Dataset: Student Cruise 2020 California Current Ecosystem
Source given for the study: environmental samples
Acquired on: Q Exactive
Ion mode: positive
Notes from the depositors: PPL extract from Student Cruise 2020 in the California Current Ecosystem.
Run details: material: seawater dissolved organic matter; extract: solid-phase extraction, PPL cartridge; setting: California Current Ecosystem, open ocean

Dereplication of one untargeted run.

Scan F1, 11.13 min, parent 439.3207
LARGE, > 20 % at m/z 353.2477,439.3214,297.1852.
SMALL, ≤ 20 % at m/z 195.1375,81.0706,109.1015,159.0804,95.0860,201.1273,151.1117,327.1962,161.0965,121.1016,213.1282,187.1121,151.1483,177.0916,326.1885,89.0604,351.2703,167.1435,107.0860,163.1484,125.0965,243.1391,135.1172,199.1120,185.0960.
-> Composition C29H43O3+; not identified further. Confidence 0.97.
Annotated peaks: m/z 439.3214 C29H43O3+ (precursor); m/z 353.2477 C24H33O2+ loss of C5H10O; m/z 327.1962 C21H27O3+; m/z 297.1852 C20H25O2+; m/z 213.1282 C15H17O+; m/z 201.1273 C14H17O+; m/z 187.1121 C13H15O+; m/z 177.0916 C11H13O2+; m/z 161.0965 C11H13O+; m/z 159.0804 C11H11O+; m/z 151.1483 C11H19+; m/z 151.1117 C10H15O+; m/z 121.1016 C9H13+; m/z 109.1015 C8H13+; m/z 95.0860 C7H11+; m/z 81.0706 C6H9+

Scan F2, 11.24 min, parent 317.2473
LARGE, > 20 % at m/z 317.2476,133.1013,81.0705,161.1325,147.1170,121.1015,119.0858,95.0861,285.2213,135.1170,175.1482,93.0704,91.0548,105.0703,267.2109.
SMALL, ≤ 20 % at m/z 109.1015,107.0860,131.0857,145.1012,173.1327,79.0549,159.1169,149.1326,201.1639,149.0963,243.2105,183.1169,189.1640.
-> Composition C21H33O2+; not identified further. Confidence 1.00.
Annotated peaks: m/z 317.2476 C21H33O2+ (precursor); m/z 285.2213 C20H29O+ loss of CH4O; m/z 267.2109 C20H27+ loss of CH6O2; m/z 201.1639 C15H21+; m/z 189.1640 C14H21+; m/z 175.1482 C13H19+; m/z 173.1327 C13H17+; m/z 161.1325 C12H17+; m/z 159.1169 C12H15+; m/z 149.1326 C11H17+; m/z 149.0963 C10H13O+; m/z 147.1170 C11H15+; m/z 145.1012 C11H13+; m/z 135.1170 C10H15+; m/z 131.0857 C10H11+; m/z 121.1015 C9H13+; m/z 119.0858 C9H11+; m/z 109.1015 C8H13+; m/z 107.0860 C8H11+; m/z 105.0703 C8H9+; m/z 95.0861 C7H11+; m/z 93.0704 C7H9+; m/z 91.0548 C7H7+; m/z 81.0705 C6H9+; m/z 79.0549 C6H7+

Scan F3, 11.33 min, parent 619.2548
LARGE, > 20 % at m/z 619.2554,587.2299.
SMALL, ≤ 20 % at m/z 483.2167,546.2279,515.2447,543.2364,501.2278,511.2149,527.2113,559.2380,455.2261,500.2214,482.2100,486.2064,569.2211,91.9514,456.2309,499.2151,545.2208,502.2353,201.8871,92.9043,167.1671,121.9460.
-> C36H35N4O6+; most likely C36H34N4O6 as [M+H]+. No structure assigned. Likely class: Tetrapyrroles and derivatives. Confidence 0.95.
Annotated peaks: m/z 619.2554 C36H35N4O6+ (precursor); m/z 587.2299 C35H31N4O5+ loss of CH4O; m/z 569.2211 C35H29N4O4+ loss of CH6O2; m/z 545.2208 C33H29N4O4+ loss of C3H6O2; m/z 499.2151 C32H27N4O2+; m/z 482.2100 C29H28N3O4+

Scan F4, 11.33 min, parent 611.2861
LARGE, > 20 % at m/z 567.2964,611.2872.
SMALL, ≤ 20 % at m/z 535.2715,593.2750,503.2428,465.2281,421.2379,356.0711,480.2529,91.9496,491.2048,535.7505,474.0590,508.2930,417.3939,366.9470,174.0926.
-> C35H39N4O6+; most likely C35H38N4O6 as [M+H]+. No structure assigned. Likely class: Tetrapyrroles and derivatives. Confidence 0.96.
Chance of each structure for C35H38N4O6 [M+H]+: CCC1c2cc3[nH]c4c(c3C)C(=O)C(C(=O)O)c4c3nc(cc4[nH]c(cc(n2)C1C)c(C(C)=O)c4C)C(C)C3CCC(=O)OC, p=0.19; CCC1c2cc3[nH]c4c(c3C)C(=O)C(C(=O)OC)c4c3nc(cc4[nH]c(cc(n2)C1C)c(C(C)=O)c4C)C(C)C3CCC(=O)O, p=0.04; not listed, p=0.77
Annotated peaks: m/z 611.2872 C35H39N4O6+ (precursor); m/z 567.2964 C34H39N4O4+ loss of CO2; m/z 535.2715 C33H35N4O3+ loss of C2H4O3; m/z 465.2281 C28H33O6+; m/z 421.2379 C27H33O4+

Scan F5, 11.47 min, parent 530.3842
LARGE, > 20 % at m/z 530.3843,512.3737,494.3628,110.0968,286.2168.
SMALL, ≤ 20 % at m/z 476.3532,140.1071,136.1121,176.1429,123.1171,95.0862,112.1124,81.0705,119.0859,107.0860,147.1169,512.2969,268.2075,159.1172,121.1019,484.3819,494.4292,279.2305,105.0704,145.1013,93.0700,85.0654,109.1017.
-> Composition C32H52NO5+; not identified further. Confidence 1.00.
Annotated peaks: m/z 530.3843 C32H52NO5+ (precursor); m/z 512.3737 C32H50NO4+ loss of H2O; m/z 494.3628 C32H48NO3+ loss of 2 H2O; m/z 476.3532 C32H46NO2+ loss of 3 H2O; m/z 286.2168 C19H28NO+; m/z 268.2075 C19H26N+; m/z 147.1169 C11H15+; m/z 140.1071 C8H14NO+; m/z 136.1121 C9H14N+; m/z 123.1171 C9H15+; m/z 119.0859 C9H11+; m/z 112.1124 C7H14N+; m/z 110.0968 C7H12N+; m/z 107.0860 C8H11+; m/z 95.0862 C7H11+; m/z 81.0705 C6H9+

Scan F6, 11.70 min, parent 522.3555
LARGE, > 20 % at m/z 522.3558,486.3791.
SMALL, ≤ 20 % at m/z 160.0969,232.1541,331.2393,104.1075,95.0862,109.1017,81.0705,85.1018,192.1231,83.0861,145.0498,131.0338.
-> Unassigned.

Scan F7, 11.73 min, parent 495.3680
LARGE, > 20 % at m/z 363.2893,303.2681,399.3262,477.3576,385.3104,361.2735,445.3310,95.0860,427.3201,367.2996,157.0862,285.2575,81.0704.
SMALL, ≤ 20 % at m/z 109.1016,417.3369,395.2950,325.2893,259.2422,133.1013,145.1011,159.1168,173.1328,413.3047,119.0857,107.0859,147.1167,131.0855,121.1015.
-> Composition C29H51O6+; not identified further. Confidence 0.98.
Annotated peaks: m/z 477.3576 C29H49O5+ loss of H2O; m/z 445.3310 C28H45O4+ loss of CH6O2; m/z 417.3369 C27H45O3+ loss of C2H6O3; m/z 399.3262 C27H43O2+ loss of C2H8O4; m/z 395.2950 C27H39O2+; m/z 385.3104 C26H41O2+; m/z 367.2996 C26H39O+; m/z 363.2893 C23H39O3+; m/z 361.2735 C23H37O3+; m/z 303.2681 C21H35O+; m/z 285.2575 C21H33+; m/z 259.2422 C19H31+; m/z 173.1328 C13H17+; m/z 159.1168 C12H15+; m/z 157.0862 C8H13O3+; m/z 147.1167 C11H15+; m/z 145.1011 C11H13+; m/z 131.0855 C10H11+; m/z 121.1015 C9H13+; m/z 119.0857 C9H11+; m/z 109.1016 C8H13+; m/z 107.0859 C8H11+; m/z 95.0860 C7H11+; m/z 81.0704 C6H9+

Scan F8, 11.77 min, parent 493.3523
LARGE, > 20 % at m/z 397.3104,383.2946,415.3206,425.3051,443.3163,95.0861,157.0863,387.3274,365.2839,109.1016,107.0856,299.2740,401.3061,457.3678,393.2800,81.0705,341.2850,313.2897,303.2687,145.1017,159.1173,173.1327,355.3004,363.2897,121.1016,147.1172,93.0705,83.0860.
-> Composition C29H49O6+; not identified further. Confidence 0.99.
Annotated peaks: m/z 443.3163 C28H43O4+ loss of CH6O2; m/z 425.3051 C28H41O3+ loss of CH8O3; m/z 415.3206 C27H43O3+ loss of C2H6O3; m/z 401.3061 C26H41O3+ loss of C3H8O3; m/z 397.3104 C27H41O2+ loss of C2H8O4; m/z 393.2800 C27H37O2+; m/z 387.3274 C26H43O2+; m/z 383.2946 C26H39O2+; m/z 365.2839 C26H37O+; m/z 363.2897 C23H39O3+; m/z 355.3004 C25H39O+; m/z 341.2850 C24H37O+; m/z 313.2897 C23H37+; m/z 303.2687 C21H35O+; m/z 299.2740 C22H35+; m/z 173.1327 C13H17+; m/z 159.1173 C12H15+; m/z 157.0863 C8H13O3+; m/z 147.1172 C11H15+; m/z 145.1017 C11H13+; m/z 121.1016 C9H13+; m/z 109.1016 C8H13+; m/z 107.0856 C8H11+; m/z 95.0861 C7H11+; m/z 93.0705 C7H9+; m/z 83.0860 C6H11+; m/z 81.0705 C6H9+
